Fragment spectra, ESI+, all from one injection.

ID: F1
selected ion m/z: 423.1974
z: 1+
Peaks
(164.107,1000) (C10H14NO+)
(387.176,989) (C17H27N2O8+)
(339.155,933) (C16H23N2O6+)
(86.097,883) (C5H12N+)
(230.139,731) (C11H20NO4+)
(173.092,555) (C7H13N2O3+)
(405.186,507) (C17H29N2O9+)
(70.066,505) (C4H8N+)
(423.196,439) (C17H31N2O10+ precursor)
(212.128,419) (C11H18NO3+)
(136.076,383) (C8H10NO+)
(96.045,322) (C5H6NO+)
(99.045,267) (C5H7O2+)
(226.071,260) (C10H12NO5+)
(85.029,241) (C4H5O2+)
(84.081,196) (C5H10N+)
(196.133,191) (C11H18NO2+)
(69.034,173) (C4H5O+)
(168.102,141) (C9H14NO2+)
(97.029,138) (C5H5O2+)
(194.118,137) (C11H16NO2+)
(84.045,131) (C4H6NO+)
(363.065,130)
(369.165,108) (C17H25N2O7+)
(242.984,107)
(274.092,71) (C11H16NO7+)
(69.071,70) (C5H9+)
(130.050,70) (C5H8NO3+)
//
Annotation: C17H31N2O10+; most likely C17H30N2O10 as [M+H]+. No structure assigned. Class: Carboxylic acids and derivatives. CE 27.5.
Possible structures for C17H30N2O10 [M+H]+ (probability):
- CC(C)CC(NCC(=O)C(O)C(O)C(O)CO)C(=O)NC(CCC(=O)O)C(=O)O (in silico), p=0.14
- N-Fructosyl isoleucylglutamate, CCC(C)C(NCC1(O)OCC(O)C(O)C1O)C(=O)NC(CCC(=O)O)C(=O)O, p=0.05
- CCC(C)C(NCC(=O)C(O)C(O)C(O)CO)C(=O)NC(CCC(=O)O)C(=O)O (in silico), p=0.03
- other, p=0.78

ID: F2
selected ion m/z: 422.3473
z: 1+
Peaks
(422.347,1000) (C22H48NO6+ precursor)
(286.274,366) (C17H36NO2+)
(330.300,259) (C19H40NO3+)
(132.102,172) (C6H14NO2+)
(176.128,108) (C8H18NO3+)
(89.060,68)
(100.076,46) (C5H10NO+)
(58.066,37) (C3H8N+)
(404.251,29)
(250.164,27) (C11H24NO5+)
(148.097,25) (C6H14NO3+)
(72.082,24) (C4H10N+)
(87.045,23) (C4H7O2+)
(70.066,14)
(86.061,14)
(57.071,13)
(67.055,13)
(404.340,13)
(226.253,12)
(386.242,12)
(254.159,11)
//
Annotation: The ion is C22H48NO6+. CE 27.5.

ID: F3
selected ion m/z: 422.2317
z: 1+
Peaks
(422.237,1000)
(336.123,240)
(351.147,234)
(104.107,223) (C5H14NO+)
(364.155,211)
(333.136,196)
(392.188,163)
(390.208,140)
(350.138,136)
(184.073,88) (C5H15NO4P+)
(346.144,84)
(378.170,81)
(86.097,55) (C5H12N+)
(332.128,53)
(322.144,50)
(333.099,47)
(406.200,47) (C18H33NO7P+)
(125.000,45) (C2H6O4P+)
(350.101,41)
(334.106,34)
(351.109,29)
(364.117,20)
(407.213,19)
(407.167,18)
(357.084,17)
(399.093,17)
(384.068,15)
(334.144,14)
//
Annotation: Lipid: LPC 11:2 (C19H36NO7P, [M+H]+). The chain is known only by its carbons and double bonds. CE 27.5.

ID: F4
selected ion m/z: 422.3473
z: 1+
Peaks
(422.347,1000) (C22H48NO6+ precursor)
(286.274,341) (C17H36NO2+)
(330.300,288) (C19H40NO3+)
(132.102,141) (C6H14NO2+)
(176.128,112) (C8H18NO3+)
(89.060,56)
(334.108,53)
(100.076,50) (C5H10NO+)
(58.066,35) (C3H8N+)
(72.081,32) (C4H10N+)
(406.165,30)
(392.150,29)
(378.171,28)
(407.173,26)
(226.253,25) (C15H32N+)
(404.338,24) (C22H46NO5+)
(104.107,23) (C5H14NO+)
(250.165,21) (C11H24NO5+)
(86.060,20) (C4H8NO+)
(57.071,19) (C4H9+)
(87.045,13)
(148.097,12)
(330.261,12)
(70.066,11)
(210.222,11)
//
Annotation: The ion is C22H48NO6+. CE 27.5.

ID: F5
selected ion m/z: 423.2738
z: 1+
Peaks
(81.071,1000) (C6H9+)
(405.263,966) (C24H37O5+)
(423.274,821) (C24H39O6+ precursor)
(93.070,758) (C7H9+)
(67.055,719) (C5H7+)
(95.086,702) (C7H11+)
(387.252,663) (C24H35O4+)
(121.102,567) (C9H13+)
(105.070,521) (C8H9+)
(119.086,520) (C9H11+)
(369.243,481) (C24H33O3+)
(79.055,474) (C6H7+)
(107.086,467) (C8H11+)
(133.101,384) (C10H13+)
(91.055,379) (C7H7+)
(147.117,377) (C11H15+)
(69.034,373) (C4H5O+)
(81.034,348) (C5H5O+)
(145.101,328) (C11H13+)
(159.117,318) (C12H15+)
(131.086,312) (C10H11+)
(135.117,286) (C10H15+)
(117.070,274) (C9H9+)
(303.232,255) (C20H31O2+)
(261.221,250) (C18H29O+)
(55.055,248) (C4H7+)
(85.029,247) (C4H5O2+)
(109.102,243) (C8H13+)
//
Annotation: The ion is C24H39O6+. CE 27.5.

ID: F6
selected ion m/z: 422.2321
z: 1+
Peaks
(422.234,1000) (C26H32NO4+ precursor)
(364.155,260) (C22H22NO4+)
(351.146,238) (C21H21NO4+•)
(336.123,218) (C20H18NO4+)
(333.135,172) (C21H19NO3+•)
(392.185,165) (C24H26NO4+)
(390.206,145) (C25H28NO3+)
(350.139,129) (C21H20NO4+)
(332.127,76)
(346.144,76)
(378.168,69)
(322.143,51) (C20H20NO3+)
(406.201,46) (C25H28NO4+)
(407.208,42) (C25H29NO4+•)
(318.113,24)
(350.101,19)
(333.098,14)
(376.192,14) (C24H26NO3+)
(334.145,12) (C21H20NO3+)
(336.087,12)
(364.116,11)
(365.159,10)
(378.202,10)
(360.159,9)
(336.164,8)
//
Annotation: The ion is C26H32NO4+. CE 27.5.

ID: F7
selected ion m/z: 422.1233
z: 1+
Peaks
(376.118,1000) (C22H18NO5+)
(361.094,497) (C21H15NO5+•)
(404.113,281) (C23H18NO6+)
(346.107,260) (C21H16NO4+)
(345.100,153) (C21H15NO4+•)
(390.059,103)
(318.075,94) (C19H12NO4+)
(346.070,86) (C20H12NO5+)
(343.083,81) (C18H15O7+)
(332.091,63) (C20H14NO4+)
(324.121,60)
(320.090,55)
(334.107,34)
//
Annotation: C23H20NO7+; most likely C23H19NO7 as [M+H]+. No structure assigned. CE 27.5.

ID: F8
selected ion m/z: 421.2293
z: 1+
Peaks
(86.097,1000) (C5H12N+)
(130.086,494) (C6H12NO2+)
(219.134,334) (C9H19N2O4+)
(185.092,290) (C8H13N2O3+)
(298.176,267) (C14H24N3O4+)
(74.061,191) (C3H8NO+)
(175.108,191) (C7H15N2O3+)
(421.228,185) (C17H33N4O8+ precursor)
(203.103,137) (C8H15N2O4+)
(187.144,132) (C9H19N2O2+)
(141.066,112) (C6H9N2O2+)
(157.097,107) (C7H13N2O2+)
(112.076,81) (C6H10NO+)
(316.187,70) (C14H26N3O5+)
(403.216,66)
(127.039,44) (C6H7O3+)
(226.155,44) (C11H20N3O2+)
(112.113,39)
(201.123,36)
//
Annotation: C17H33N4O8+; most likely C17H32N4O8 as [M+H]+. No structure assigned. Class: Polypeptides. CE 27.5.
Possible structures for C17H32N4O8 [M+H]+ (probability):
- CC(C)CC(NC(=O)C(NC(=O)C(N)C(C)O)C(C)O)C(=O)NC(CO)C(=O)O (in silico), p=0.09
- CCC(C)C(NC(=O)C(NC(=O)C(N)C(C)O)C(C)O)C(=O)NC(CO)C(=O)O (in silico), p=0.04
- other, p=0.87

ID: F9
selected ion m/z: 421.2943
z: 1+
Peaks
(421.294,1000) (C25H41O5+ precursor)
(347.258,491) (C22H35O3+)
(305.246,307)
(81.071,193) (C6H9+)
(95.086,191) (C7H11+)
(69.071,162) (C5H9+)
(107.086,162) (C8H11+)
(93.071,155) (C7H9+)
(67.055,147) (C5H7+)
(135.117,137) (C10H15+)
(177.128,128) (C12H17O+)
(109.065,123) (C7H9O+)
(135.080,118) (C9H11O+)
(137.060,118) (C8H9O2+)
(57.071,114) (C4H9+)
(83.086,109) (C6H11+)
(319.264,69) (C21H35O2+)
(55.055,66) (C4H7+)
(109.102,64) (C8H13+)
(91.055,59) (C7H7+)
(79.055,55) (C6H7+)
(121.102,54) (C9H13+)
(181.123,49) (C11H17O2+)
(133.101,48) (C10H13+)
(119.086,47) (C9H11+)
(123.081,46) (C8H11O+)
(365.269,43) (C22H37O4+)
(393.298,42)
//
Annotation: The ion is C25H41O5+. CE 27.5.

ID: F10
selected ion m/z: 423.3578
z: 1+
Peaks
(423.358,1000) (C25H47N2O3+ precursor)
(95.086,404) (C7H11+)
(81.071,379) (C6H9+)
(406.331,312) (C25H44NO3+)
(388.321,302) (C25H42NO2+)
(121.101,244) (C9H13+)
(93.070,231) (C7H9+)
(67.055,226) (C5H7+)
(107.086,207) (C8H11+)
(371.295,191)
(109.102,164) (C8H13+)
(370.310,155) (C25H40NO+)
(145.101,142) (C11H13+)
(135.117,140) (C10H15+)
(389.305,136)
(119.086,134) (C9H11+)
(105.070,119) (C8H9+)
(69.071,113) (C5H9+)
(79.055,110) (C6H7+)
(83.086,110) (C6H11+)
(133.101,106) (C10H13+)
(173.133,82) (C13H17+)
(131.086,80) (C10H11+)
(149.133,79) (C11H17+)
(353.283,78)
(91.055,77) (C7H7+)
(147.117,76) (C11H15+)
(159.117,73) (C12H15+)
//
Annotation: C25H47N2O3+ fits the precursor and fragments; [M+H]+ of C25H46N2O3. Structure not assigned. CE 27.5.

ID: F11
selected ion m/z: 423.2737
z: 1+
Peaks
(81.071,1000) (C6H9+)
(95.086,775) (C7H11+)
(109.102,726) (C8H13+)
(423.274,690) (C24H39O6+ precursor)
(93.071,674) (C7H9+)
(67.055,669) (C5H7+)
(119.086,597) (C9H11+)
(405.260,573)
(107.086,559) (C8H11+)
(121.101,527) (C9H13+)
(58.066,519)
(133.101,511) (C10H13+)
(79.055,491) (C6H7+)
(135.117,479) (C10H15+)
(145.101,473) (C11H13+)
(159.117,435) (C12H15+)
(69.071,414) (C5H9+)
(387.252,388) (C24H35O4+)
(105.070,353) (C8H9+)
(147.117,352) (C11H15+)
(173.132,336) (C13H17+)
(81.034,324) (C5H5O+)
(149.133,321) (C11H17+)
(131.085,317) (C10H11+)
(91.055,287) (C7H7+)
(83.086,180) (C6H11+)
(369.243,180) (C24H33O3+)
(117.070,168) (C9H9+)
//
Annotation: The ion is C24H39O6+. CE 27.5.

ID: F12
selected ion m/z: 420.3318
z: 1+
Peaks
(420.332,1000) (C22H46NO6+ precursor)
(116.071,359) (C5H10NO2+)
(162.076,258) (C6H12NO4+)
(74.061,194) (C3H8NO+)
(118.050,151) (C4H8NO3+)
(88.040,94) (C3H6NO2+)
(144.065,80) (C6H10NO3+)
(118.086,79) (C5H12NO2+)
(86.061,64) (C4H8NO+)
(58.066,54) (C3H8N+)
(402.321,54) (C22H44NO5+)
(81.071,35) (C6H9+)
(98.061,35) (C5H8NO+)
(69.071,32) (C5H9+)
(60.045,31) (C2H6NO+)
(56.050,29) (C3H6N+)
(93.070,27) (C7H9+)
(338.304,27)
(102.055,26) (C4H8NO2+)
(356.312,25)
(322.108,24)
(55.055,23) (C4H7+)
(95.086,23) (C7H11+)
(282.277,23)
(155.010,22)
(120.066,21) (C4H10NO3+)
(84.045,20) (C4H6NO+)
(88.076,20) (C4H10NO+)
//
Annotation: C22H46NO6+; most likely C22H45NO6 as [M+H]+. No structure assigned. CE 27.5.
Possible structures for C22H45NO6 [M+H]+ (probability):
- CCCCCCCCCCCCCCC(O)C(O)C(CO)NC(C(=O)O)C(C)O (in silico), p=0.18
- other, p=0.82

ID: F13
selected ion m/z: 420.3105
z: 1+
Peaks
(136.076,1000) (C8H10NO+)
(182.081,617) (C9H12NO3+)
(165.055,496) (C9H9O3+)
(123.044,167) (C7H7O2+)
(119.049,89) (C8H7O+)
(147.044,85) (C9H7O2+)
(91.055,64) (C7H7+)
(337.225,34)
//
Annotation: Putatively Tyr-C16:0 (C25H41NO4, [M+H]+): CCCCCCCCCCCCCCCC(=O)NC(Cc1ccc(O)cc1)C(=O)O Branching and double-bond position are not determined by this spectrum. CE 27.5.

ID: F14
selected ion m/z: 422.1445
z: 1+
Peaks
(162.055,1000) (C9H8NO2+)
(422.144,197) (C20H24NO9+ precursor)
(58.066,118) (C3H8N+)
//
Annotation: Best ion formula, uncertain: C20H24NO9+. CE 27.5.

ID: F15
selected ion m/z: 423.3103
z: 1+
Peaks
(423.311,1000) (C25H43O5+ precursor)
(123.081,353) (C8H11O+)
(331.263,205) (C22H35O2+)
(81.071,186) (C6H9+)
(179.143,175) (C12H19O+)
(95.086,131) (C7H11+)
(67.055,98) (C5H7+)
(69.071,93) (C5H9+)
(93.070,88) (C7H9+)
(275.201,77) (C18H27O2+)
(109.102,75) (C8H13+)
(121.102,71) (C9H13+)
(177.128,71) (C12H17O+)
(107.086,69) (C8H11+)
(109.065,64) (C7H9O+)
(119.086,62) (C9H11+)
(133.101,61) (C10H13+)
(83.086,60) (C6H11+)
(135.117,60) (C10H15+)
(105.070,58) (C8H9+)
(303.269,51) (C21H35O+)
(406.370,47)
(135.080,31) (C9H11O+)
(137.097,29) (C9H13O+)
(55.055,28) (C4H7+)
(145.101,28) (C11H13+)
(147.117,28) (C11H15+)
(79.055,25) (C6H7+)
//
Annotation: C25H43O5+; most likely C25H42O5 as [M+H]+. No structure assigned. CE 27.5.
Possible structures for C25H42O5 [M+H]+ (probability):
- CCCCCc1oc(C=CCCCCCCCCC(=O)OCC(O)CO)c(C)c1C (in silico), p=0.16
- other, p=0.84

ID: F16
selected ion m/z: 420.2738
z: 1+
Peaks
(140.034,1000) (C6H6NO3+)
(420.275,941) (C24H38NO5+ precursor)
(112.040,223) (C5H6NO2+)
(81.071,69) (C6H9+)
(95.086,68) (C7H11+)
(67.055,58) (C5H7+)
(155.010,55)
(69.071,49) (C5H9+)
(55.055,40) (C4H7+)
(98.985,34)
//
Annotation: The ion is C24H38NO5+. CE 27.5.

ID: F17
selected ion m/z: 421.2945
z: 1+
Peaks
(421.294,1000) (C25H41O5+ precursor)
(347.258,304) (C22H35O3+)
(135.080,234) (C9H11O+)
(57.071,206) (C4H9+)
(81.070,131) (C6H9+)
(95.086,126) (C7H11+)
(341.265,117)
(107.086,115) (C8H11+)
(85.065,107) (C5H9O+)
(67.055,105) (C5H7+)
(93.070,103) (C7H9+)
(177.127,101) (C12H17O+)
(137.060,100) (C8H9O2+)
(109.102,93) (C8H13+)
(109.065,84) (C7H9O+)
(69.071,82) (C5H9+)
(119.085,51) (C9H11+)
(149.096,50) (C10H13O+)
(207.138,50) (C13H19O2+)
(121.101,43) (C9H13+)
(133.101,42) (C10H13+)
(161.133,40) (C12H17+)
(365.267,40)
(79.055,39) (C6H7+)
(83.086,38) (C6H11+)
(105.070,37) (C8H9+)
(123.081,36) (C8H11O+)
(57.034,34) (C3H5O+)
//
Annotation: The ion is C25H41O5+. CE 27.5.

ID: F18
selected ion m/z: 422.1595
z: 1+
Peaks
(336.123,1000) (C20H18NO4+)
(422.161,458) (C24H24NO6+ precursor)
(321.100,365) (C19H15NO4+•)
(320.092,166) (C19H14NO4+)
(292.097,130) (C18H14NO3+)
(306.075,54) (C18H12NO4+)
//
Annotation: Best ion formula, uncertain: C24H24NO6+. CE 27.5.

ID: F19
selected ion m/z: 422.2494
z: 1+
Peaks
(84.081,1000) (C5H10N+)
(422.251,847) (C18H36N3O8+ precursor)
(82.066,406) (C5H8N+)
(241.155,385) (C12H21N2O3+)
(195.149,348) (C11H19N2O+)
(338.209,267) (C17H28N3O4+)
(81.034,167) (C5H5O+)
(404.240,167) (C18H34N3O7+)
(225.123,153) (C11H17N2O3+)
(164.107,98) (C10H14NO+)
(386.235,97)
(210.112,96) (C11H16NO3+)
(110.060,85) (C6H8NO+)
(338.171,84) (C16H24N3O5+)
(86.097,83) (C5H12N+)
(130.050,76) (C5H8NO3+)
(228.124,76) (C11H18NO4+)
(179.118,74) (C10H15N2O+)
(230.139,69) (C11H20NO4+)
(243.171,59) (C12H23N2O3+)
(180.102,58) (C10H14NO2+)
(368.219,52) (C18H30N3O5+)
(96.081,49) (C6H10N+)
(207.114,48) (C11H15N2O2+)
(386.190,48)
(111.044,44) (C6H7O2+)
(96.045,41) (C5H6NO+)
//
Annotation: C18H36N3O8+; most likely C18H35N3O8 as [M+H]+. No structure assigned. Class: Carboxylic acids and derivatives. CE 27.5.

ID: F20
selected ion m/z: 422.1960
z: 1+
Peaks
(422.196,1000) (C25H28NO5+ precursor)
(407.172,179) (C24H25NO5+•)
(334.107,164) (C20H16NO4+)
(378.170,155) (C23H24NO4+)
(406.165,149) (C24H24NO5+)
(286.274,105)
(392.148,99) (C23H22NO5+)
(330.300,88)
(376.154,74) (C23H22NO4+)
(132.102,45) (C6H14NO2+)
(104.107,43) (C5H14NO+)
(176.128,31) (C8H18NO3+)
(390.168,30)
(388.155,24) (C24H22NO4+)
(322.107,23) (C19H16NO4+)
(89.060,13)
(391.179,13)
(404.184,13) (C25H26NO4+)
(72.081,11) (C4H10N+)
(306.077,11) (C18H12NO4+)
(292.061,10) (C17H10NO4+)
(319.086,10)
(321.102,10)
(360.160,10) (C23H22NO3+)
(318.079,9)
(351.109,9)
(58.066,8) (C3H8N+)
(100.076,7)
//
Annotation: C25H28NO5+; most likely C25H28NO5 as [M]+. No structure assigned. CE 27.5.

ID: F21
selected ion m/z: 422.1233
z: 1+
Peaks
(376.118,1000) (C22H18NO5+)
(361.094,479) (C21H15NO5+•)
(404.113,266) (C23H18NO6+)
(346.108,247) (C21H16NO4+)
(345.100,157) (C21H15NO4+•)
(343.084,92)
(318.076,88) (C19H12NO4+)
(346.070,82) (C20H12NO5+)
(332.091,58) (C20H14NO4+)
(287.093,36)
//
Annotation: C23H20NO7+; most likely C23H19NO7 as [M+H]+. No structure assigned. CE 27.5.

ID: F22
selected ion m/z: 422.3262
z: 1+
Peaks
(422.327,1000) (C25H44NO4+ precursor)
(162.112,503) (C7H16NO3+)
(60.082,237) (C3H10N+)
(93.070,177) (C7H9+)
(67.055,154) (C5H7+)
(81.071,154) (C6H9+)
(58.066,135) (C3H8N+)
(95.086,125) (C7H11+)
(121.101,124) (C9H13+)
(79.055,112) (C6H7+)
(107.086,106) (C8H11+)
(109.101,85) (C8H13+)
(91.055,65) (C7H7+)
(135.117,62) (C10H15+)
(363.254,62) (C22H35O4+)
(119.086,58) (C9H11+)
(69.071,57) (C5H9+)
(133.102,55) (C10H13+)
(131.086,30) (C10H11+)
(85.029,29) (C4H5O2+)
(83.086,27) (C6H11+)
(59.074,25)
(144.102,25) (C7H14NO2+)
(105.070,22) (C8H9+)
(149.133,22) (C11H17+)
(55.055,20)
(97.102,18)
(145.101,16)
//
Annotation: The ion is C25H44NO4+. CE 27.5.

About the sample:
Species named by the depositors: Coptis chinensis
Acquired on: Q Exactive
Study: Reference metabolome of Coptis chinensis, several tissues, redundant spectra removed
